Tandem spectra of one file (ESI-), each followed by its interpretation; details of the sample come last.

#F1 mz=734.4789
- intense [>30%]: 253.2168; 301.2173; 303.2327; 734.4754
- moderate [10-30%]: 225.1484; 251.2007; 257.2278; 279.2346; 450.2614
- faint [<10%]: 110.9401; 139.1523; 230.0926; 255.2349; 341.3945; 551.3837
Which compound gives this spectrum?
Likely formula C41H70NO8P ([M-H]-, ion C41H69NO8P-). Observed at 7.1 min. Energy setting: 25.
Annotated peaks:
- 225.1484 C13H21O3-
- 251.2007 C16H27O2-
- 253.2168 C16H29O2-
- 257.2278 C19H29-
- 301.2173 C20H29O2-
- 303.2327 C20H31O2-
- 450.2614 C21H41NO7P-
- 734.4754 precursor

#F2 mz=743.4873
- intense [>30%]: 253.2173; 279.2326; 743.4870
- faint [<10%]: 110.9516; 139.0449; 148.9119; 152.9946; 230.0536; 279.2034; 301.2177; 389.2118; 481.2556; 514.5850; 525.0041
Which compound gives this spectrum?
Level 3: PG 16:1_18:2 | C40H73O10P | [M-H]-. Chain lengths come from the fragments; sn-positions and double-bond positions are open. Observed at 7.1 min. Energy setting: 25.
Annotated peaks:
- 253.2173 C16H29O2-
- 279.2326 C18H31O2-
- 743.4870 precursor

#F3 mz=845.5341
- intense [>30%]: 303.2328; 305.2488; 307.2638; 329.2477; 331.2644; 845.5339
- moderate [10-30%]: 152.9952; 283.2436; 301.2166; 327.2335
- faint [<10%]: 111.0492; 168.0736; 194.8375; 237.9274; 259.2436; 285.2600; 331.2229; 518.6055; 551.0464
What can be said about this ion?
Level 3: PG 42:8 | C48H79O10P | [M-H]-. Observed at 7.1 min. Energy setting: 25.
Annotated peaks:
- 152.9952 C3H6O5P-
- 259.2436 C19H31-
- 283.2436 C21H31-
- 301.2166 C20H29O2-
- 303.2328 C20H31O2-
- 305.2488 C20H33O2-
- 307.2638 C20H35O2-
- 327.2335 C22H31O2-
- 329.2477 C22H33O2-
- 331.2644 C22H35O2-
- 845.5339 precursor

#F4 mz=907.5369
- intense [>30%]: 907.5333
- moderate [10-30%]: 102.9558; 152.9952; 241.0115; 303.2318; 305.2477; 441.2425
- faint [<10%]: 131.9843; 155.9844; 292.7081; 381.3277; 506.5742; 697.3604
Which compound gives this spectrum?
[M-H]- of PI 20:3_20:4, C49H81O13P (rule-based lipid annotation). Double-bond positions are not determined. Observed at 7.0 min. Energy setting: 25.
Annotated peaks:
- 152.9952 C3H6O5P-
- 241.0115 C6H10O8P-
- 303.2318 C20H31O2-
- 305.2477 C20H33O2-
- 441.2425 C30H33O3-
- 907.5333 precursor

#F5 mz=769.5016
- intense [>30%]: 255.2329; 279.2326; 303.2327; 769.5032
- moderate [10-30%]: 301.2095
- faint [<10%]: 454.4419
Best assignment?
Likely formula C42H75O10P ([M-H]-, ion C42H74O10P-). Observed at 7.1 min. Energy setting: 25.
Annotated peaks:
- 255.2329 C16H31O2-
- 279.2326 C18H31O2-
- 303.2327 C20H31O2-
- 769.5032 precursor

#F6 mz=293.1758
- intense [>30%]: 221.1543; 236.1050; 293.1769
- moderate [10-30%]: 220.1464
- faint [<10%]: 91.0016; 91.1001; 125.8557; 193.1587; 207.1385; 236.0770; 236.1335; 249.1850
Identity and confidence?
Ion formula C17H25O4-; adduct and structure open. Observed at 7.1 min. Energy setting: 25.
Annotated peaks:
- 193.1587 C13H21O-
- 220.1464 C14H20O2-•
- 221.1543 C14H21O2-
- 236.1050 C13H16O4-•
- 293.1769 precursor

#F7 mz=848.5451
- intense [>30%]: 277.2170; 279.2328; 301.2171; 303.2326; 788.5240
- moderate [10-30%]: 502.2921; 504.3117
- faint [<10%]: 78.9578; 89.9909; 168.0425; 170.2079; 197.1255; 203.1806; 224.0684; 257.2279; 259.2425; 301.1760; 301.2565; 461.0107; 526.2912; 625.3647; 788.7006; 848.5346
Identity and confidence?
Fragments are those of a phosphatidylcholine. Mass fits PC 38:7, C46H78NO8P, as [M+HCOO]-. Sum composition; the individual chains are not resolved. Observed at 7.1 min. Energy setting: 25.
Annotated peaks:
- 168.0425 C4H11NO4P-
- 257.2279 C19H29-
- 259.2425 C19H31-
- 277.2170 C18H29O2-
- 279.2328 C18H31O2-
- 301.2171 C20H29O2-
- 303.2326 C20H31O2-
- 502.2921 C25H45NO7P-
- 788.5240 C45H75NO8P-
- 848.5346 precursor

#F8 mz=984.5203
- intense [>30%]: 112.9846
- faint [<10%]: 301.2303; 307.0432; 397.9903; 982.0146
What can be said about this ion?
Unknown. Observed at 7.0 min. Energy setting: 25.

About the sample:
Source: Mus musculus
Mass spectrometer: Thermo Q Exactive Plus Orbitrap
Material: liver
Time: 3 h NAC
Genotype: wild type
Treatment: 24 h fasting then N-acetylcysteine
Method: negative mode, reversed phase C18
Run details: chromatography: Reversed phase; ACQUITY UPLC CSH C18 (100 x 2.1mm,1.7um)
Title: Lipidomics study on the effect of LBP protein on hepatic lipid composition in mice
